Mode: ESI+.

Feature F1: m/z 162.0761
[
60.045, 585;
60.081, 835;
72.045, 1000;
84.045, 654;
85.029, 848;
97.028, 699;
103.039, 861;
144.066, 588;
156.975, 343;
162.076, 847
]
Ion formula C6H12NO4+; adduct and structure open. Eluted at 0.2 min.
Peaks:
  60.045: C2H6NO+
  60.081: C3H10N+
  72.045: C3H6NO+ (loss of C3H6O3)
  84.045: C4H6NO+ (loss of C2H6O3)
  85.029: C4H5O2+ (loss of C2H7NO2)
  97.028: C5H5O2+ (loss of CH7NO2)
  103.039: C4H7O3+ (loss of C2H5NO)
  144.066: C6H10NO3+ (loss of H2O)
  162.076: C6H12NO4+ (precursor)

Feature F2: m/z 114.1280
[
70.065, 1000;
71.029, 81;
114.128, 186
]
Ion formula C7H16N+; adduct and structure open. Eluted at 0.2 min.
Peaks:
  70.065: C4H8N+ (loss of C3H8)
  114.128: C7H16N+ (precursor)

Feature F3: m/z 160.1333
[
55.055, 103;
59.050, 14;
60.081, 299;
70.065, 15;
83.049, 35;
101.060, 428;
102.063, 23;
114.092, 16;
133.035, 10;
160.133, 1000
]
Ion formula C8H18NO2+; adduct and structure open. Eluted at 0.3 min.
Peaks:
  55.055: C4H7+
  60.081: C3H10N+
  83.049: C5H7O+ (loss of C3H11NO)
  101.060: C5H9O2+ (loss of C3H9N)
  160.133: C8H18NO2+ (precursor)

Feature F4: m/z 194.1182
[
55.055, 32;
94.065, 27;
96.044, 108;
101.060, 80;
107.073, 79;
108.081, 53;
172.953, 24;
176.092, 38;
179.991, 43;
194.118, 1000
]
Ion formula C11H16NO2+; adduct and structure open. Eluted at 0.3 min.
Peaks:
  55.055: C4H7+
  94.065: C6H8N+
  96.044: C5H6NO+ (loss of C6H10O)
  101.060: C5H9O2+ (loss of C6H7N)
  107.073: C7H9N+•
  108.081: C7H10N+ (loss of C4H6O2)
  194.118: C11H16NO2+ (precursor)

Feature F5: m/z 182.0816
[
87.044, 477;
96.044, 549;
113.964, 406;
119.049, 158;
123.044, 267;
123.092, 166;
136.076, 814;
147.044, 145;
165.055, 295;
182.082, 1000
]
Ion formula C9H12NO3+; adduct and structure open. Eluted at 0.3 min.
Peaks:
  87.044: C4H7O2+ (loss of C5H5NO)
  96.044: C5H6NO+ (loss of C4H6O2)
  119.049: C8H7O+ (loss of CH5NO2)
  123.044: C7H7O2+ (loss of C2H5NO)
  136.076: C8H10NO+ (loss of CH2O2)
  147.044: C9H7O2+ (loss of H2O + NH3)
  165.055: C9H9O3+ (loss of NH3)
  182.082: C9H12NO3+ (precursor)

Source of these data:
Organism or sample type: Homo sapiens
Acquired on: Q Exactive
Study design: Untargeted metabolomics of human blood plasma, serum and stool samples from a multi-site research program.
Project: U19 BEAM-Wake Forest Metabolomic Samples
